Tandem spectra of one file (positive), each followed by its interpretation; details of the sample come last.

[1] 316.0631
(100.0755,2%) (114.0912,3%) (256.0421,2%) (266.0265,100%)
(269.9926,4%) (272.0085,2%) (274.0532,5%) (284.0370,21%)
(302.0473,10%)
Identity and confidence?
Ion C16H14NO4S+; neutral C16H13NO4S, RDBE 11; structure open. It comes off at 1.5 min.
Assigned peaks: 266.0265 C15H8NO2S+; 274.0532 C14H12NO3S+; 284.0370 C15H10NO3S+; 302.0473 C15H12NO4S+

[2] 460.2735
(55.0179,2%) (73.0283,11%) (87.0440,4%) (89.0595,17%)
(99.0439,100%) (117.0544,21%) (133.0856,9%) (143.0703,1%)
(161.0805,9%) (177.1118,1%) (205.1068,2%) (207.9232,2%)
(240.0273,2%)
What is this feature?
Likely formula C19H38O11 ([M+NH4]+, ion C19H42NO11+). It comes off at 12.5 min.
Assigned peaks: 73.0283 C3H5O2+; 89.0595 C4H9O2+; 99.0439 C5H7O2+; 117.0544 C5H9O3+; 133.0856 C6H13O3+; 161.0805 C7H13O4+
Structure candidates for C19H38O11 [M+NH4]+, most likely first: O=C(O)CCOCCOCCOCCOCCOCCOCCOCCOCCO 20%; O=C(CCOCCOCCOCCOCCO)OCCOCCOCCOCCO (in silico) 15%; not listed 65%

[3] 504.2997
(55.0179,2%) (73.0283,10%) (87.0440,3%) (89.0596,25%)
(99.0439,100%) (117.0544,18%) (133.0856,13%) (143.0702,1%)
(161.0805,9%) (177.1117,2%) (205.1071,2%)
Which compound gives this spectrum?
Likely formula C21H42O12 ([M+NH4]+, ion C21H46NO12+). It comes off at 12.8 min.
Assigned peaks: 73.0283 C3H5O2+; 89.0596 C4H9O2+; 99.0439 C5H7O2+; 117.0544 C5H9O3+; 133.0856 C6H13O3+; 161.0805 C7H13O4+
Structure candidates for C21H42O12 [M+NH4]+, most likely first: O=C(O)CCOCCOCCOCCOCCOCCOCCOCCOCCOCCO 26%; O=C(CCOCCOCCOCCOCCOCCOCCOCCOCCO)OCCO (in silico) 7%; not listed 67%

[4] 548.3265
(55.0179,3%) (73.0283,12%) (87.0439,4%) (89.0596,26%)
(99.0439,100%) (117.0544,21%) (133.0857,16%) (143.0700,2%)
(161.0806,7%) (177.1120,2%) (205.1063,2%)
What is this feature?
Likely formula C23H46O13 ([M+NH4]+, ion C23H50NO13+). It comes off at 13.0 min.
Assigned peaks: 73.0283 C3H5O2+; 89.0596 C4H9O2+; 99.0439 C5H7O2+; 117.0544 C5H9O3+; 133.0857 C6H13O3+; 161.0806 C7H13O4+
Structure candidates for C23H46O13 [M+NH4]+, most likely first: O=C(O)CCOCCOCCOCCOCCOCCOCCOCCOCCOCCOCCO 13%; O=C(CCOCCOCCOCCOCCOCCOCCOCCOCCOCCO)OCCO (in silico) 8%; not listed 79%

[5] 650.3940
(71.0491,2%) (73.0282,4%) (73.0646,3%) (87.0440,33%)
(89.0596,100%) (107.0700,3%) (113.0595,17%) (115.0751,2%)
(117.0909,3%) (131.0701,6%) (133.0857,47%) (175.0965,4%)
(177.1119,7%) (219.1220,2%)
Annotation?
Likely formula C28H56O15 ([M+NH4]+, ion C28H60NO15+). It comes off at 13.8 min.
Assigned peaks: 87.0440 C4H7O2+; 89.0596 C4H9O2+; 113.0595 C6H9O2+; 131.0701 C6H11O3+; 133.0857 C6H13O3+; 175.0965 C8H15O4+; 177.1119 C8H17O4+
Structure candidates, most likely first: COC(=O)CCOCCOCCOCCOCCOCCOCCOCCOCCOCCOCCOCCOCCO as [M+NH4]+ 24%; CC(=O)OCCOCCOCCOCCOCCOCCOCCOCCOCCOCCOCCOCCOCCO as [M+NH4]+ 9%; NOCCOCCOCCOCCOCCOCCOCCOCCOCCOCCOCCOCCOCCOCCO as [M+H]+ 7%; O=CCOCCOCCOCCOCCOCCOCCOCCOCCOCCOCCOCCOCCOCCO as [M+NH4]+ (in silico) 3%; not listed 57%

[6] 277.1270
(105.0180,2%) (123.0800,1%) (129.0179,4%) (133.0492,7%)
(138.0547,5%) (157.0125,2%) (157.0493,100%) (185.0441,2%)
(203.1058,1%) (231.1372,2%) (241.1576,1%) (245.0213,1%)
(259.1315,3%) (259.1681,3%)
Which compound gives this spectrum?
Neutral formula C12H20O7 ([M+H]+); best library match Triethyl citrate, SMILES CCOC(=O)CC(O)(CC(=O)OCC)C(=O)OCC. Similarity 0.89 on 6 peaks. It comes off at 15.2 min.
Assigned peaks: 105.0180 C3H5O4+; 129.0179 C5H5O4+; 133.0492 C5H9O4+; 157.0493 C7H9O4+

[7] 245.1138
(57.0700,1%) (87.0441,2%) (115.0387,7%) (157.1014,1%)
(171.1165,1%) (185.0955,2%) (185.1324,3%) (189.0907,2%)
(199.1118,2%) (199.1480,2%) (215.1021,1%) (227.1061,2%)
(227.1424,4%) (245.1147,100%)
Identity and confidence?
Ion formula C13H18NaO3+; adduct and structure open. This ion alone may not settle the call. It comes off at 15.8 min.
Assigned peaks: 57.0700 C4H9+; 87.0441 C4H7O2+; 115.0387 C5H7O3+; 157.1014 C12H13+; 171.1165 C13H15+; 185.0955 C13H13O+; 189.0907 C12H13O2+; 245.1147 C13H18NaO3+ (precursor)

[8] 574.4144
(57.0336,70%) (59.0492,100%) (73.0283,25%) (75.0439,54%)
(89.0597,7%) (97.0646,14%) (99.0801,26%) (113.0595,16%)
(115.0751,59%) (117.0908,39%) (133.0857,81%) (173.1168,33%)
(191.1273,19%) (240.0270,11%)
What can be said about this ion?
Likely formula C27H56O11 ([M+NH4]+, ion C27H60NO11+). It comes off at 16.9 min.
Assigned peaks: 57.0336 C3H5O+; 59.0492 C3H7O+; 73.0283 C3H5O2+; 75.0439 C3H7O2+; 89.0597 C4H9O2+; 97.0646 C6H9O+; 99.0801 C6H11O+; 113.0595 C6H9O2+; 115.0751 C6H11O2+; 117.0908 C6H13O2+; 133.0857 C6H13O3+; 173.1168 C9H17O3+; 191.1273 C9H19O4+

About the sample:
Mass spectrometer: Q Exactive HF
Sample: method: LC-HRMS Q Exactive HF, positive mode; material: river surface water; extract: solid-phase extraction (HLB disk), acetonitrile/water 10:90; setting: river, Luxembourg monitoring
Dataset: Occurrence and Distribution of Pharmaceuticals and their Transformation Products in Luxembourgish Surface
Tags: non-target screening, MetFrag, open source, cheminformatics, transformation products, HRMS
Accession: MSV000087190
